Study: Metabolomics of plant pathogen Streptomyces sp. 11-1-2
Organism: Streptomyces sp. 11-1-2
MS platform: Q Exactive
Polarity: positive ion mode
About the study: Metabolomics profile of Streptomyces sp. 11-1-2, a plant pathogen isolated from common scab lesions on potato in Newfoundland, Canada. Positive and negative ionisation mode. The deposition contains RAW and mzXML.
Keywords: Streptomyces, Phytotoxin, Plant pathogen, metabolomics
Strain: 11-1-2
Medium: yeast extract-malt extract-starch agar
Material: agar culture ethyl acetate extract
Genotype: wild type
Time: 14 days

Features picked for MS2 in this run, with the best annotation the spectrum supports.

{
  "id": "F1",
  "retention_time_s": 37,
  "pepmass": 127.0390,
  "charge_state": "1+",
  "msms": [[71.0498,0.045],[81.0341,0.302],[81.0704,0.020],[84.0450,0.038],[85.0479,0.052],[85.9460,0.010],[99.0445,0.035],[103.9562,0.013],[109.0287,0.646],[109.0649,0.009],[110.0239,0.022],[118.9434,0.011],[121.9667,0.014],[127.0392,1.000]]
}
Composition C6H7O3+; not identified further. (p = 1.00).
Peak assignments: 71.0498: C4H7O+ (C2O2 lost); 81.0341: C5H5O+ (CH2O2 lost); 99.0445: C5H7O2+ (CO lost); 109.0287: C6H5O2+ (H2O lost); 127.0392: C6H7O3+ precursor

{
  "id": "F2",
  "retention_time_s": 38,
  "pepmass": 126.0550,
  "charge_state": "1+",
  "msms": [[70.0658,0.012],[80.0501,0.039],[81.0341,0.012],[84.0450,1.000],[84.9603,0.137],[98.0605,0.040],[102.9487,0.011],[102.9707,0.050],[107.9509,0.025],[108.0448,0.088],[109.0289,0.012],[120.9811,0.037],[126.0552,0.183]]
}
Likely formula C6H7NO2 ([M+H]+, ion C6H8NO2+). (p = 0.91).
Peak assignments: 84.0450: C4H6NO+ (C2H2O lost); 98.0605: C5H8NO+ (CO lost); 108.0448: C6H6NO+ (H2O lost); 126.0552: C6H8NO2+ precursor
Chance of each structure for C6H7NO2 [M+H]+: 1-(3-hydroxy-1H-pyrrol-2-yl)ethanone, CC(=O)c1[nH]ccc1O (0.04); CC(=O)c1cc[nH]c1O (in silico) (0.04); 1-(5-hydroxy-1H-pyrrol-2-yl)ethanone, CC(=O)c1ccc(O)[nH]1 (0.04); other (0.88)

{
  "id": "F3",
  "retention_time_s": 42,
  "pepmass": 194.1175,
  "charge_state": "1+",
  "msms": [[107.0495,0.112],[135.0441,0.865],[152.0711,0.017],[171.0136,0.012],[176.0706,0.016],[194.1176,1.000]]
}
Composition C11H16NO2+; not identified further. (p = 1.00).
Peak assignments: 107.0495: C7H7O+ (C4H9NO lost); 135.0441: C8H7O2+ (C3H9N lost); 194.1176: C11H16NO2+ precursor

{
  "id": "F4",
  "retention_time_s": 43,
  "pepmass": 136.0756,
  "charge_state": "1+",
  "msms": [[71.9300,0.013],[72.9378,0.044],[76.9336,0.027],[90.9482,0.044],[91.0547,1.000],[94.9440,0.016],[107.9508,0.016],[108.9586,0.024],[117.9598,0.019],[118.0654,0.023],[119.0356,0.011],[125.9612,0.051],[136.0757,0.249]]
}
Composition C8H10NO+; not identified further. Class: Benzene and substituted derivatives. (p = 1.00).
Peak assignments: 91.0547: C7H7+ (CH3NO lost); 136.0757: C8H10NO+ precursor

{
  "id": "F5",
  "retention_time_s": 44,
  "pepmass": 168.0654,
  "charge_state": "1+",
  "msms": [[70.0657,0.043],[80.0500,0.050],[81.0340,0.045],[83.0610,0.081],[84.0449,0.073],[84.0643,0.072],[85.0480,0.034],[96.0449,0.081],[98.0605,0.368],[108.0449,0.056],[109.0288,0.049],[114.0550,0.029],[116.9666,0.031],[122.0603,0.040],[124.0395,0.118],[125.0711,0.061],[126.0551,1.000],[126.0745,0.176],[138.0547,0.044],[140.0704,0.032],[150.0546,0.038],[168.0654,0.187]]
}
Composition C8H10NO3+; not identified further. May be an in-source fragment. (p = 0.99).
Peak assignments: 70.0657: C4H8N+ (C4H2O3 lost); 80.0500: C5H6N+ (C3H4O3 lost); 81.0340: C5H5O+ (C3H5NO2 lost); 84.0449: C4H6NO+ (C4H4O2 lost); 96.0449: C5H6NO+ (C3H4O2 lost); 98.0605: C5H8NO+ (C3H2O2 lost); 108.0449: C6H6NO+ (C2H4O2 lost); 109.0288: C6H5O2+ (C2H5NO lost); 124.0395: C6H6NO2+ (C2H4O lost); 126.0551: C6H8NO2+ (C2H2O lost); 138.0547: C7H8NO2+ (CH2O lost); 168.0654: C8H10NO3+ precursor

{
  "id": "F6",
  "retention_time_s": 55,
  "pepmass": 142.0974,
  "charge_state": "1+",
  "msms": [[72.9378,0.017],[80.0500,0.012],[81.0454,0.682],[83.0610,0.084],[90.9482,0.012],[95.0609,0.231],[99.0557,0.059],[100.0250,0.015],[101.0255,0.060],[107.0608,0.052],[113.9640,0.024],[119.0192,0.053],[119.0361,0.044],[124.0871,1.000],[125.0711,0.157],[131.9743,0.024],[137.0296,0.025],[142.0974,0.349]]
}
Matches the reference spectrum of Histidinol. Formula C6H11N3O, ion [M+H]+, structure n1c[nH]c(CC(N)CO)c1. Compound class: Organonitrogen compounds.
Peak assignments: 80.0500: C5H6N+ (CH6N2O lost); 81.0454: C4H5N2+ (piece *Cc1cnc[nH]1); 83.0610: C4H7N2+ (piece *Cc1cnc[nH]1); 95.0609: C5H7N2+ (CH5NO lost); 99.0557: C4H7N2O+ (C2H5N lost); 107.0608: C6H7N2+ (H2O + NH3 lost); 124.0871: C6H10N3+ (H2O lost); 125.0711: C6H9N2O+ (NH3 lost); 142.0974: C6H12N3O+ precursor

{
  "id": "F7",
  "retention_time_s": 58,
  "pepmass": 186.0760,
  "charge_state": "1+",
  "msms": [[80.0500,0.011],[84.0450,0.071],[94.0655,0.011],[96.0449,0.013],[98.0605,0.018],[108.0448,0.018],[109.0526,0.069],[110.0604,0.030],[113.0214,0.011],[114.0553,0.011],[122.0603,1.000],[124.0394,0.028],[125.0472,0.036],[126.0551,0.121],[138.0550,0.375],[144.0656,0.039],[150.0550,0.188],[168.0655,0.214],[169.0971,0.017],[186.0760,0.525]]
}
Likely formula C8H11NO4 ([M+H]+, ion C8H12NO4+). (p = 0.77).
Peak assignments: 84.0450: C4H6NO+; 122.0603: C7H8NO+ (CH2O2 + H2O lost); 126.0551: C6H8NO2+ (C2H4O2 lost); 138.0550: C7H8NO2+ (CH4O2 lost); 150.0550: C8H8NO2+ (2 H2O lost); 168.0655: C8H10NO3+ (H2O lost); 186.0760: C8H12NO4+ precursor

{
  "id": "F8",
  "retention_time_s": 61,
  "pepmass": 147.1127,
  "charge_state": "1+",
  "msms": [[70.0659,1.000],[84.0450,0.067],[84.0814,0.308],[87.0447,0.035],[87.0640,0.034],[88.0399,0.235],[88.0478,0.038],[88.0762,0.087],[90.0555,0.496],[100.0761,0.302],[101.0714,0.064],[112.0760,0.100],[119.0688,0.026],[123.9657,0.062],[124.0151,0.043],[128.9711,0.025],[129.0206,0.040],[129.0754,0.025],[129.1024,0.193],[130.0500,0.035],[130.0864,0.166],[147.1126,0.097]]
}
Composition C6H15N2O2+; not identified further. (p = 0.99).
Peak assignments: 70.0659: C4H8N+ (C2H7NO2 lost); 84.0450: C4H6NO+ (C2H9NO lost); 84.0814: C5H10N+ (CH5NO2 lost); 88.0399: C3H6NO2+ (C3H9N lost); 88.0762: C4H10NO+ (C2H5NO lost); 90.0555: C3H8NO2+ (C3H7N lost); 100.0761: C5H10NO+ (CH5NO lost); 101.0714: C4H9N2O+ (C2H6O lost); 112.0760: C6H10NO+ (H2O + NH3 lost); 129.1024: C6H13N2O+ (H2O lost); 130.0864: C6H12NO2+ (NH3 lost); 147.1126: C6H15N2O2+ precursor

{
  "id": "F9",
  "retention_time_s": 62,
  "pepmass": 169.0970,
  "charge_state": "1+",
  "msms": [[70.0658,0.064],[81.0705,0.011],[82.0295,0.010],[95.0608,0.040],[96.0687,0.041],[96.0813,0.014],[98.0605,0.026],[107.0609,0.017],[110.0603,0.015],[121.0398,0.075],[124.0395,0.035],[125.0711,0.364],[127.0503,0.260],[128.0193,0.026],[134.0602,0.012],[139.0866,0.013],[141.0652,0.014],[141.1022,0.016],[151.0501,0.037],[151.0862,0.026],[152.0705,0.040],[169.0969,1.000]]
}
Likely formula C8H12N2O2 ([M+H]+, ion C8H13N2O2+). (p = 0.84).
Peak assignments: 70.0658: C4H8N+ (C4H5NO2 lost); 95.0608: C5H7N2+ (C3H6O2 lost); 98.0605: C5H8NO+ (C3H5NO lost); 107.0609: C6H7N2+ (C2H6O2 lost); 110.0603: C6H8NO+ (C2H5NO lost); 121.0398: C6H5N2O+ (C2H8O lost); 124.0395: C6H6NO2+ (C2H7N lost); 125.0711: C6H9N2O+ (C2H4O lost); 127.0503: C5H7N2O2+ (C3H6 lost); 141.1022: C7H13N2O+ (CO lost); 151.0862: C8H11N2O+ (H2O lost); 152.0705: C8H10NO2+ (NH3 lost); 169.0969: C8H13N2O2+ precursor

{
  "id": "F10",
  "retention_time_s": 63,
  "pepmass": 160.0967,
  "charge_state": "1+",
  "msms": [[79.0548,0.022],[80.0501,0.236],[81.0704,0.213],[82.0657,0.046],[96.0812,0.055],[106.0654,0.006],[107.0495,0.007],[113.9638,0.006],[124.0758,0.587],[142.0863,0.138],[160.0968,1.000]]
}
Likely formula C7H13NO3 ([M+H]+, ion C7H14NO3+). (p = 0.98).
Peak assignments: 80.0501: C5H6N+ (C2H8O3 lost); 81.0704: C6H9+ (CH5NO3 lost); 82.0657: C5H8N+ (C2H6O3 lost); 96.0812: C6H10N+ (CH2O2 + H2O lost); 124.0758: C7H10NO+ (2 H2O lost); 142.0863: C7H12NO2+ (H2O lost); 160.0968: C7H14NO3+ precursor

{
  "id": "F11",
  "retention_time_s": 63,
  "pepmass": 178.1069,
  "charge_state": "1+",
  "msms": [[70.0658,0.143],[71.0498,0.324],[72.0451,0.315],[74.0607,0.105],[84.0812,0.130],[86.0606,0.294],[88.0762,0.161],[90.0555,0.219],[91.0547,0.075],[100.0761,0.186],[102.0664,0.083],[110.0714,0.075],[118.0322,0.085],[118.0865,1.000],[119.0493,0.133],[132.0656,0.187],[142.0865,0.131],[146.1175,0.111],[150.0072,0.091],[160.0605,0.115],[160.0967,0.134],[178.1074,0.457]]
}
Likely formula C7H15NO4 ([M+H]+, ion C7H16NO4+). Class: Carboxylic acids and derivatives. (p = 0.98).
Peak assignments: 70.0658: C4H8N+; 71.0498: C4H7O+; 72.0451: C3H6NO+; 74.0607: C3H8NO+; 84.0812: C5H10N+ (C2H6O4 lost); 86.0606: C4H8NO+ (C3H8O3 lost); 88.0762: C4H10NO+ (C3H6O3 lost); 90.0555: C3H8NO2+ (C4H8O2 lost); 100.0761: C5H10NO+ (C2H6O3 lost); 118.0865: C5H12NO2+ (C2H4O2 lost); 132.0656: C5H10NO3+ (C2H6O lost); 142.0865: C7H12NO2+ (2 H2O lost); 160.0967: C7H14NO3+ (H2O lost); 178.1074: C7H16NO4+ precursor
Chance of each structure for C7H15NO4 [M+H]+: 2-[(1,3-dihydroxy-2-methylpropan-2-yl)amino]propanoic acid, CC(NC(C)(CO)CO)C(=O)O (0.08); CC(CO)NC(C(=O)O)C(C)O (0.05); other (0.87)

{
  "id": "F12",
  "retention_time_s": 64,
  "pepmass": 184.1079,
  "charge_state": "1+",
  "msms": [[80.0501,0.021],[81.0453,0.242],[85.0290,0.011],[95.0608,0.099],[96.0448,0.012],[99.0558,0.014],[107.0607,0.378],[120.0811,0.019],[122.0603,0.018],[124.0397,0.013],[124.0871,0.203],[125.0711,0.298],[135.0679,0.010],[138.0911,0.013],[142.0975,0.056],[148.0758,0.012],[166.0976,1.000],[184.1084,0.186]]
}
Likely formula C8H13N3O2 ([M+H]+, ion C8H14N3O2+). (p = 0.99).
Peak assignments: 81.0453: C4H5N2+; 95.0608: C5H7N2+ (C3H7NO2 lost); 107.0607: C6H7N2+ (C2H7NO2 lost); 124.0871: C6H10N3+ (C2H4O2 lost); 125.0711: C6H9N2O+ (C2H5NO lost); 142.0975: C6H12N3O+ (C2H2O lost); 166.0976: C8H12N3O+ (H2O lost); 184.1084: C8H14N3O2+ precursor
Chance of each structure for C8H13N3O2 [M+H]+: N-[(2S)-1-hydroxy-3-(1H-imidazol-5-yl)propan-2-yl]acetamide, CC(=O)NC(CO)Cc1c[nH]cn1 (in silico) (0.21); other (0.79)

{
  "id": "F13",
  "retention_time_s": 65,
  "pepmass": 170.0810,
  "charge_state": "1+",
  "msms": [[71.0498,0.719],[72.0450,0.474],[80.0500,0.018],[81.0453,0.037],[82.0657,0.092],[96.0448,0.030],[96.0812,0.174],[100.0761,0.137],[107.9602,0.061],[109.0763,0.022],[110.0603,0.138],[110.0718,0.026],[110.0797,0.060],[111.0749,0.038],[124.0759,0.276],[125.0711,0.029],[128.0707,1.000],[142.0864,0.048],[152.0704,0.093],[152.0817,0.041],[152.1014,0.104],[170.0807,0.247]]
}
Composition C8H12NO3+; not identified further. (p = 1.00).
Peak assignments: 71.0498: C4H7O+ (C4H5NO2 lost); 72.0450: C3H6NO+ (C5H6O2 lost); 82.0657: C5H8N+ (C3H4O3 lost); 96.0812: C6H10N+ (C2H2O3 lost); 100.0761: C5H10NO+ (C3H2O2 lost); 110.0603: C6H8NO+ (C2H4O2 lost); 124.0759: C7H10NO+ (CH2O2 lost); 128.0707: C6H10NO2+ (C2H2O lost); 142.0864: C7H12NO2+ (CO lost); 152.0704: C8H10NO2+ (H2O lost); 170.0807: C8H12NO3+ precursor

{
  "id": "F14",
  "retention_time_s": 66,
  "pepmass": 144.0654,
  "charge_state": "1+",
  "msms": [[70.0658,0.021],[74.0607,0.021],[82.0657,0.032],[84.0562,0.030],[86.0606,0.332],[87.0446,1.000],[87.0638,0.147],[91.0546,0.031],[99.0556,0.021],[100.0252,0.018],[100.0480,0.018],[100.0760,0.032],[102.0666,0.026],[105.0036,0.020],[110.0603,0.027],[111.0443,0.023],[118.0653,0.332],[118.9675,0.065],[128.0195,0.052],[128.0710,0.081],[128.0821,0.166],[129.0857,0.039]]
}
Likely formula C6H9NO3 ([M+H]+, ion C6H10NO3+). (p = 0.95).
Peak assignments: 86.0606: C4H8NO+ (C2H2O2 lost); 87.0446: C4H7O2+ (C2H3NO lost)

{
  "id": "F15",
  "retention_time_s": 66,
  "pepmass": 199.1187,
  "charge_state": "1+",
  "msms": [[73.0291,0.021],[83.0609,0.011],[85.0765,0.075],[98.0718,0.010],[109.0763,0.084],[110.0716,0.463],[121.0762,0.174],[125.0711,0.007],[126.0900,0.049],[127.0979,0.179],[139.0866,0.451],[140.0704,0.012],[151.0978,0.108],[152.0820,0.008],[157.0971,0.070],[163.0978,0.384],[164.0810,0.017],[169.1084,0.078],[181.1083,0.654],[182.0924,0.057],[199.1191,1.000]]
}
Composition C8H15N4O2+; not identified further. (p = 0.99).
Peak assignments: 85.0765: C4H9N2+; 109.0763: C6H9N2+ (C2H6N2O2 lost); 110.0716: C5H8N3+ (C3H7NO2 lost); 121.0762: C7H9N2+ (CH6N2O2 lost); 127.0979: C5H11N4+ (C3H4O2 lost); 139.0866: C7H11N2O+ (CH4N2O lost); 151.0978: C7H11N4+ (CH4O2 lost); 157.0971: C7H13N2O2+ (CH2N2 lost); 163.0978: C8H11N4+ (2 H2O lost); 169.1084: C7H13N4O+ (CH2O lost); 181.1083: C8H13N4O+ (H2O lost); 182.0924: C8H12N3O2+ (NH3 lost); 199.1191: C8H15N4O2+ precursor

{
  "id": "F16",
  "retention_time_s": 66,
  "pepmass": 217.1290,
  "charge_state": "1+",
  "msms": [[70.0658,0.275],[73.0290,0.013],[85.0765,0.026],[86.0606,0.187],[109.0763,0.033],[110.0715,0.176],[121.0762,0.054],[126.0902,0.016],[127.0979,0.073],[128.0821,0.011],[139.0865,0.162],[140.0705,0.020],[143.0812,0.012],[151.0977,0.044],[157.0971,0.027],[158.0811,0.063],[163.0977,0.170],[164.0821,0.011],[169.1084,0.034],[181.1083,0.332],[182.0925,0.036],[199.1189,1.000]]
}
Composition C8H17N4O3+; not identified further. This ion alone may not settle the call. (p = 0.96).
Peak assignments: 70.0658: C4H8N+; 86.0606: C4H8NO+; 110.0715: C5H8N3+; 121.0762: C7H9N2+ (CH8N2O3 lost); 127.0979: C5H11N4+ (C3H6O3 lost); 139.0865: C7H11N2O+ (CH6N2O2 lost); 151.0977: C7H11N4+ (CH6O3 lost); 158.0811: C7H12NO3+ (CH5N3 lost); 163.0977: C8H11N4+ (3 H2O lost); 181.1083: C8H13N4O+ (2 H2O lost); 199.1189: C8H15N4O2+ (H2O lost)

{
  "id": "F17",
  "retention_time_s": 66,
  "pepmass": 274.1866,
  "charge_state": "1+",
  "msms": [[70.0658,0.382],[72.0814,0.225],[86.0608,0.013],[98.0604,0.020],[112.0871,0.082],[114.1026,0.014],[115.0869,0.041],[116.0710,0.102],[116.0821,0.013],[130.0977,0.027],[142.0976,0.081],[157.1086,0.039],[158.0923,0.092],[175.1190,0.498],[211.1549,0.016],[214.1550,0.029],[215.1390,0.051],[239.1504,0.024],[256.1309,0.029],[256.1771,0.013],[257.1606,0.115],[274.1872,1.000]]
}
Likely formula C11H23N5O3 ([M+H]+, ion C11H24N5O3+). Class: Carboxylic acids and derivatives. (p = 0.97).
Peak assignments: 70.0658: C4H8N+; 72.0814: C4H10N+; 112.0871: C5H10N3+; 115.0869: C5H11N2O+; 116.0710: C5H10NO2+; 130.0977: C5H12N3O+; 142.0976: C6H12N3O+; 157.1086: C6H13N4O+; 158.0923: C6H12N3O2+; 175.1190: C6H15N4O2+ (C5H9NO lost); 214.1550: C10H20N3O2+ (CH4N2O lost); 215.1390: C10H19N2O3+ (CH5N3 lost); 239.1504: C11H19N4O2+ (H2O + NH3 lost); 257.1606: C11H21N4O3+ (NH3 lost); 274.1872: C11H24N5O3+ precursor

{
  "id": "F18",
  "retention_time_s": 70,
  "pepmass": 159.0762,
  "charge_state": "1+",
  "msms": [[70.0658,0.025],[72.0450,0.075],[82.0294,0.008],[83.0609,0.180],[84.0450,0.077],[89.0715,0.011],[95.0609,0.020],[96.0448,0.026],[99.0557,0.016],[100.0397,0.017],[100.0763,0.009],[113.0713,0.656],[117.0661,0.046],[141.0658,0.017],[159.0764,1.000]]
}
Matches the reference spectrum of 5-hydroxyectoine. Formula C6H10N2O3, ion [M+H]+, structure CC1=NC(C(=O)O)C(O)CN1. (Carboxylic acids and derivatives).
Peak assignments: 72.0450: C3H6NO+ (C3H5NO2 lost); 83.0609: C4H7N2+ (C2H4O3 lost); 84.0450: C4H6NO+ (C2H5NO2 lost); 89.0715: C3H9N2O+ (C3H2O2 lost); 95.0609: C5H7N2+ (CH2O2 + H2O lost); 96.0448: C5H6NO+ (CH5NO2 lost); 99.0557: C4H7N2O+ (C2H4O2 lost); 100.0397: C4H6NO2+ (C2H5NO lost); 113.0713: C5H9N2O+ (CH2O2 lost); 117.0661: C4H9N2O2+ (C2H2O lost); 141.0658: C6H9N2O2+ (H2O lost); 159.0764: C6H11N2O3+ precursor

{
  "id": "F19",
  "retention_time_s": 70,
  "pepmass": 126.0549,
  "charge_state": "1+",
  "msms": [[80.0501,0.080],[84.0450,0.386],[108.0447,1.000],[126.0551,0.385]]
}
Composition C6H8NO2+; not identified further. May be an in-source fragment. (p = 0.99).
Peak assignments: 80.0501: C5H6N+ (CH2O2 lost); 84.0450: C4H6NO+ (C2H2O lost); 108.0447: C6H6NO+ (H2O lost); 126.0551: C6H8NO2+ precursor

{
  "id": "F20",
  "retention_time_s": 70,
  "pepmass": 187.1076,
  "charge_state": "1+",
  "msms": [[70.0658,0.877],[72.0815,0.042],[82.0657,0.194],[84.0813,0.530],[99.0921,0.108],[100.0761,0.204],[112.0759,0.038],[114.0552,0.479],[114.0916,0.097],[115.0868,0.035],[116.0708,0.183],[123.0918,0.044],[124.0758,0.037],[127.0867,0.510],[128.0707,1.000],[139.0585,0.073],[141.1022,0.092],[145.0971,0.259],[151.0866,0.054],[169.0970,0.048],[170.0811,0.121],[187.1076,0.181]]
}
Composition C8H15N2O3+; not identified further. (p = 0.99).
Peak assignments: 70.0658: C4H8N+; 72.0815: C4H10N+; 82.0657: C5H8N+; 84.0813: C5H10N+; 99.0921: C5H11N2+ (C3H4O3 lost); 100.0761: C5H10NO+ (C3H5NO2 lost); 114.0552: C5H8NO2+ (C3H7NO lost); 114.0916: C6H12NO+ (C2H3NO2 lost); 116.0708: C5H10NO2+ (C3H5NO lost); 123.0918: C7H11N2+ (CH2O2 + H2O lost); 127.0867: C6H11N2O+ (C2H4O2 lost); 128.0707: C6H10NO2+ (C2H5NO lost); 141.1022: C7H13N2O+ (CH2O2 lost); 145.0971: C6H13N2O2+ (C2H2O lost); 151.0866: C8H11N2O+ (2 H2O lost); 169.0970: C8H13N2O2+ (H2O lost); 170.0811: C8H12NO3+ (NH3 lost); 187.1076: C8H15N2O3+ precursor

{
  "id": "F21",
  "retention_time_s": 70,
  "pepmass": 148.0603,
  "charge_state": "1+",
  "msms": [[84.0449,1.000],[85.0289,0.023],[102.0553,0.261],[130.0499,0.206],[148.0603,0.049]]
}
[M+H]+ of C5H9NO4: glutamic acid, NC(CCC(=O)O)C(=O)O. Class: Carboxylic acids and derivatives. (p = 0.94).
Peak assignments: 84.0449: C4H6NO+ (CH2O2 + H2O lost); 102.0553: C4H8NO2+ (CH2O2 lost); 130.0499: C5H8NO3+ (H2O lost); 148.0603: C5H10NO4+ precursor
Chance of each structure for C5H9NO4 [M+H]+: glutamic acid, NC(CCC(=O)O)C(=O)O (0.94); other (0.06)

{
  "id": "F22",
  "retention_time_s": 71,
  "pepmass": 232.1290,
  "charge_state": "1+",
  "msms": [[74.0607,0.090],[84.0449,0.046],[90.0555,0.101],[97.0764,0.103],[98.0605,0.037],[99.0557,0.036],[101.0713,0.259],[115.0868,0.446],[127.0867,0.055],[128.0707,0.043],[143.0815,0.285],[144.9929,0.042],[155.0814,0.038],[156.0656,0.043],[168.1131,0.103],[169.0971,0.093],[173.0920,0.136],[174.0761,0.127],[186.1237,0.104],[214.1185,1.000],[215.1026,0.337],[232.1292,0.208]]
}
Likely formula C9H17N3O4 ([M+H]+, ion C9H18N3O4+). Class: Carboxylic acids and derivatives. (p = 0.97).
Peak assignments: 74.0607: C3H8NO+; 84.0449: C4H6NO+; 90.0555: C3H8NO2+; 97.0764: C5H9N2+; 101.0713: C4H9N2O+; 115.0868: C5H11N2O+; 127.0867: C6H11N2O+; 128.0707: C6H10NO2+; 143.0815: C6H11N2O2+ (C3H7NO2 lost); 156.0656: C7H10NO3+ (C2H8N2O lost); 168.1131: C8H14N3O+ (CH2O2 + H2O lost); 169.0971: C8H13N2O2+ (CH5NO2 lost); 173.0920: C7H13N2O3+ (C2H5NO lost); 174.0761: C7H12NO4+ (C2H6N2 lost); 186.1237: C8H16N3O2+ (CH2O2 lost); 214.1185: C9H16N3O3+ (H2O lost); 215.1026: C9H15N2O4+ (NH3 lost); 232.1292: C9H18N3O4+ precursor

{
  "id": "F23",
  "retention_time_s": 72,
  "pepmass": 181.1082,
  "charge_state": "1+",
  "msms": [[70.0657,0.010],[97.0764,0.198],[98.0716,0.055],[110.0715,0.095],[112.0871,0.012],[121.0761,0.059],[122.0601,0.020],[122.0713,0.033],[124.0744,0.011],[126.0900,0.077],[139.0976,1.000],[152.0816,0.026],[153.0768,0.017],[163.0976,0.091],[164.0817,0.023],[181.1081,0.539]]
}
Composition C8H13N4O+; not identified further. (p = 1.00).
Peak assignments: 97.0764: C5H9N2+ (C3H4N2O lost); 98.0716: C4H8N3+ (C4H5NO lost); 110.0715: C5H8N3+ (C3H5NO lost); 121.0761: C7H9N2+ (CH4N2O lost); 139.0976: C6H11N4+ (C2H2O lost); 163.0976: C8H11N4+ (H2O lost); 181.1081: C8H13N4O+ precursor

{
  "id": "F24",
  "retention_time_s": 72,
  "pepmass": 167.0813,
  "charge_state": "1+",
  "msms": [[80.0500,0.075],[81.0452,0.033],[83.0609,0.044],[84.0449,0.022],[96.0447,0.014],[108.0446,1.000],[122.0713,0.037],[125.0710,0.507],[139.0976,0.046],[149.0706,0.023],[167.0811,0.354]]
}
Composition C8H11N2O2+; not identified further. (p = 1.00).
Peak assignments: 80.0500: C5H6N+ (C3H5NO2 lost); 83.0609: C4H7N2+ (C4H4O2 lost); 108.0446: C6H6NO+ (C2H5NO lost); 125.0710: C6H9N2O+ (C2H2O lost); 167.0811: C8H11N2O2+ precursor

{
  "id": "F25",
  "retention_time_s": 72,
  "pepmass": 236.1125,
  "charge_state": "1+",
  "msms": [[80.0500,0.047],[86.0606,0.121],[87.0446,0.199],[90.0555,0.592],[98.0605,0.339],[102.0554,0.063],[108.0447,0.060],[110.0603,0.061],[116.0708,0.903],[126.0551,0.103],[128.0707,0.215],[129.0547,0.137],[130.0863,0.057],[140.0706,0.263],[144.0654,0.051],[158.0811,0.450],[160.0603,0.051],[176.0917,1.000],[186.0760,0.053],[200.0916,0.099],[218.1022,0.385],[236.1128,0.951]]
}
Likely formula C9H17NO6 ([M+H]+, ion C9H18NO6+). Class: Carboxylic acids and derivatives. (p = 0.99).
Peak assignments: 80.0500: C5H6N+; 86.0606: C4H8NO+; 87.0446: C4H7O2+; 90.0555: C3H8NO2+; 98.0605: C5H8NO+; 102.0554: C4H8NO2+; 108.0447: C6H6NO+; 110.0603: C6H8NO+; 116.0708: C5H10NO2+; 126.0551: C6H8NO2+; 128.0707: C6H10NO2+; 129.0547: C6H9O3+; 130.0863: C6H12NO2+; 140.0706: C7H10NO2+ (C2H8O4 lost); 144.0654: C6H10NO3+ (C3H8O3 lost); 158.0811: C7H12NO3+ (C2H6O3 lost); 160.0603: C6H10NO4+ (C3H8O2 lost); 176.0917: C7H14NO4+ (C2H4O2 lost); 186.0760: C8H12NO4+ (CH6O2 lost); 200.0916: C9H14NO4+ (2 H2O lost); 218.1022: C9H16NO5+ (H2O lost); 236.1128: C9H18NO6+ precursor
